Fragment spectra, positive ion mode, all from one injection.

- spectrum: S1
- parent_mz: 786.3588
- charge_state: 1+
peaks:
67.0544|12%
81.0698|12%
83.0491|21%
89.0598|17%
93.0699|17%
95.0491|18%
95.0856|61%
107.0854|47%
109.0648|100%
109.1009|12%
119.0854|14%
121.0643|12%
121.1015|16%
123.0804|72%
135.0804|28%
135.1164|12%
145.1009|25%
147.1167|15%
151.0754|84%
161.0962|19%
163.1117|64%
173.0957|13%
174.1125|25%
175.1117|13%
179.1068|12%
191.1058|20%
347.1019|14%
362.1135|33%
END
Likely formula C43H51N3O11 ([M+H]+, ion C43H52N3O11+). Class: Macrolactams. Confidence 0.97. Elutes at 6.0 min.
Fragment ions: m/z 67.0544 C5H7+; m/z 81.0698 C6H9+; m/z 83.0491 C5H7O+; m/z 93.0699 C7H9+; m/z 95.0491 C6H7O+; m/z 95.0856 C7H11+; m/z 107.0854 C8H11+; m/z 109.0648 C7H9O+; m/z 109.1009 C8H13+; m/z 119.0854 C9H11+; m/z 121.0643 C8H9O+; m/z 121.1015 C9H13+; m/z 123.0804 C8H11O+; m/z 135.0804 C9H11O+; m/z 135.1164 C10H15+; m/z 145.1009 C11H13+; m/z 147.1167 C11H15+; m/z 151.0754 C9H11O2+; m/z 161.0962 C11H13O+; m/z 163.1117 C11H15O+; m/z 173.0957 C12H13O+; m/z 174.1125 C8H16NO3+; m/z 175.1117 C12H15O+; m/z 179.1068 C11H15O2+; m/z 191.1058 C12H15O2+; m/z 347.1019 C20H15N2O4+; m/z 362.1135 C20H16N3O4+
Candidates for C43H51N3O11 [M+H]+, with the chance of each: 0.30 Rifaximin, COC1C=COC2(C)Oc3c(C)c(O)c4c(O)c(c5c(nc6cc(C)ccn65)c4c3C2=O)NC(=O)C(C)=CC=CC(C)C(O)C(C)C(O)C(C)C(OC(C)=O)C1C; 0.13 COC1C=COC2(C)Oc3c(C)c(O)c4c(c3C2=O)C(=N)C(Nc2ccccc2)=C(NC(=O)C(C)=CC=CC(C)C(O)C(C)C(O)C(C)C(OC(C)=O)C1C)C4=O; 0.05 CC(=O)OC1C(C)C(CO)C=COC2(C)Oc3c(C)c(O)c4c(O)c(c5c(nc6cc(C)ccn65)c4c3C2=O)NC(=O)C(C)=CC=CC(C)C(O)C(C)C(O)C1C; 0.03 COC1C=COC2(C)Oc3c(C)c(O)c4c(O)c(c5c(nc6c(C)cccn65)c4c3C2=O)NC(=O)C(C)=CC=CC(C)C(O)C(C)C(O)C(C)C(OC(C)=O)C1C; 0.49 other

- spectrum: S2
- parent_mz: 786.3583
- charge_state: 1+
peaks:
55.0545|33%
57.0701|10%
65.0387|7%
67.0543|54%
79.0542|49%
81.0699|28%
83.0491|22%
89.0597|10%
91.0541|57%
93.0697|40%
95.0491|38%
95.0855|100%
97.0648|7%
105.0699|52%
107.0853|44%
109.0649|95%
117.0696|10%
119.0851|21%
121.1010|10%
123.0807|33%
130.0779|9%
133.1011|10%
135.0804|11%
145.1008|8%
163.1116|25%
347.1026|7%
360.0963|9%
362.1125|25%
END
Neutral formula C43H51N3O11 ([M+H]+); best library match Rifaximin, SMILES COC1C=COC2(C)Oc3c(C)c(O)c4c(O)c(c5c(nc6cc(C)ccn65)c4c3C2=O)NC(=O)C(C)=CC=CC(C)C(O)C(C)C(O)C(C)C(OC(C)=O)C1C. (Phenylpropanoids and polyketides / Macrolactams). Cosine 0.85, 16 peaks. Elutes at 6.0 min.
Fragment ions: m/z 65.0387 C5H5+; m/z 67.0543 C5H7+; m/z 79.0542 C6H7+; m/z 81.0699 C6H9+; m/z 91.0541 C7H7+; m/z 93.0697 C7H9+; m/z 95.0491 C6H7O+; m/z 95.0855 C7H11+; m/z 105.0699 C8H9+; m/z 107.0853 C8H11+; m/z 109.0649 C7H9O+; m/z 119.0851 C9H11+; m/z 123.0807 C8H11O+; m/z 135.0804 C9H11O+; m/z 145.1008 C11H13+; m/z 163.1116 C11H15O+

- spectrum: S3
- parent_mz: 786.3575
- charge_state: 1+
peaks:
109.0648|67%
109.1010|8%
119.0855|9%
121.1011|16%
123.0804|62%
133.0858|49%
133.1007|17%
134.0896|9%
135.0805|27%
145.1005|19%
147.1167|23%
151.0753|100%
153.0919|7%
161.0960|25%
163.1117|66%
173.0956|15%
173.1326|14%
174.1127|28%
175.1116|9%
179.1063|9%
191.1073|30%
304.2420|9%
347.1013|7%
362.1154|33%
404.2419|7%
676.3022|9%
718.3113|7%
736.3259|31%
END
[M+H]+ of C43H51N3O11. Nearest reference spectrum Rifaximin, COC1C=COC2(C)Oc3c(C)c(O)c4c(O)c(c5c(nc6cc(C)ccn65)c4c3C2=O)NC(=O)C(C)=CC=CC(C)C(O)C(C)C(O)C(C)C(OC(C)=O)C1C; the fit is partial, so an isomer is as likely. Class: Phenylpropanoids and polyketides > Macrolactams. Elutes at 6.0 min.
Fragment ions: m/z 109.0648 C7H9O+; m/z 109.1010 C8H13+; m/z 119.0855 C9H11+; m/z 121.1011 C9H13+; m/z 123.0804 C8H11O+; m/z 133.1007 C10H13+; m/z 135.0805 C9H11O+; m/z 145.1005 C11H13+; m/z 147.1167 C11H15+; m/z 151.0753 C9H11O2+; m/z 153.0919 C9H13O2+; m/z 161.0960 C11H13O+; m/z 163.1117 C11H15O+; m/z 173.0956 C12H13O+; m/z 173.1326 C13H17+; m/z 175.1116 C12H15O+; m/z 179.1063 C11H15O2+; m/z 191.1073 C12H15O2+; m/z 362.1154 C22H18O5+•; m/z 676.3022 C40H42N3O7+; m/z 718.3113 C42H44N3O8+

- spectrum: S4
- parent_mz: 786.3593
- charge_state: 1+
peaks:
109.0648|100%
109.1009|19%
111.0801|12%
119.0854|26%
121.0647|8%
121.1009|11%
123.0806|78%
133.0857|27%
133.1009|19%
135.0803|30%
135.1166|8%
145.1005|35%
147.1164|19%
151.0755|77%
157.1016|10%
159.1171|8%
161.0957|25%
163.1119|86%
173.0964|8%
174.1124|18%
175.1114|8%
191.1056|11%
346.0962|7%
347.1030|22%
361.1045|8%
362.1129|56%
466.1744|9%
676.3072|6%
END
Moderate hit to Rifaximin, COC1C=COC2(C)Oc3c(C)c(O)c4c(O)c(c5c(nc6cc(C)ccn65)c4c3C2=O)NC(=O)C(C)=CC=CC(C)C(O)C(C)C(O)C(C)C(OC(C)=O)C1C; C43H51N3O11 as [M+H]+. The formula is firmer than the structure. Compound class: Phenylpropanoids and polyketides > Macrolactams. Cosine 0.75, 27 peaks. Elutes at 6.0 min.
Fragment ions: m/z 109.0648 C7H9O+; m/z 109.1009 C8H13+; m/z 111.0801 C7H11O+; m/z 119.0854 C9H11+; m/z 121.0647 C8H9O+; m/z 121.1009 C9H13+; m/z 123.0806 C8H11O+; m/z 133.1009 C10H13+; m/z 135.0803 C9H11O+; m/z 135.1166 C10H15+; m/z 145.1005 C11H13+; m/z 147.1164 C11H15+; m/z 151.0755 C9H11O2+; m/z 159.1171 C12H15+; m/z 161.0957 C11H13O+; m/z 163.1119 C11H15O+; m/z 173.0964 C12H13O+; m/z 175.1114 C12H15O+; m/z 347.1030 C20H15N2O4+; m/z 362.1129 C20H16N3O4+

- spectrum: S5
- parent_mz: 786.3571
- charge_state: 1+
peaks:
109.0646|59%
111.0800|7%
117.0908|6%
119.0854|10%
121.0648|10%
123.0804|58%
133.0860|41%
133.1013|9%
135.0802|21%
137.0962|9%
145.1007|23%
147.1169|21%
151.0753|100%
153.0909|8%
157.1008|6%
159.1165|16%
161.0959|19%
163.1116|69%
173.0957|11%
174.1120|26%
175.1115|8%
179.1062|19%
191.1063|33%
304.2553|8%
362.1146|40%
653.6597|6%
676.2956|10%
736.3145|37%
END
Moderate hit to Rifaximin, COC1C=COC2(C)Oc3c(C)c(O)c4c(O)c(c5c(nc6cc(C)ccn65)c4c3C2=O)NC(=O)C(C)=CC=CC(C)C(O)C(C)C(O)C(C)C(OC(C)=O)C1C; C43H51N3O11 as [M+H]+. The formula is firmer than the structure. (Phenylpropanoids and polyketides > Macrolactams). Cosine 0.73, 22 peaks. Elutes at 6.0 min.
Fragment ions: m/z 109.0646 C7H9O+; m/z 111.0800 C7H11O+; m/z 119.0854 C9H11+; m/z 121.0648 C8H9O+; m/z 123.0804 C8H11O+; m/z 133.1013 C10H13+; m/z 135.0802 C9H11O+; m/z 137.0962 C9H13O+; m/z 145.1007 C11H13+; m/z 147.1169 C11H15+; m/z 151.0753 C9H11O2+; m/z 153.0909 C9H13O2+; m/z 159.1165 C12H15+; m/z 161.0959 C11H13O+; m/z 163.1116 C11H15O+; m/z 173.0957 C12H13O+; m/z 175.1115 C12H15O+; m/z 179.1062 C11H15O2+; m/z 191.1063 C12H15O2+

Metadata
Preparation in this study: LC-accurate mass MS/MS in positive ESI mode with a PFP column; mixtures of compound standards.
Material: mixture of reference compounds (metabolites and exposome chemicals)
Method: positive ESI, PFP column
Run type: standard
Data set: 2022 CASMI Contest - Raw Data
Keywords: CASMI Metabolomics
MassIVE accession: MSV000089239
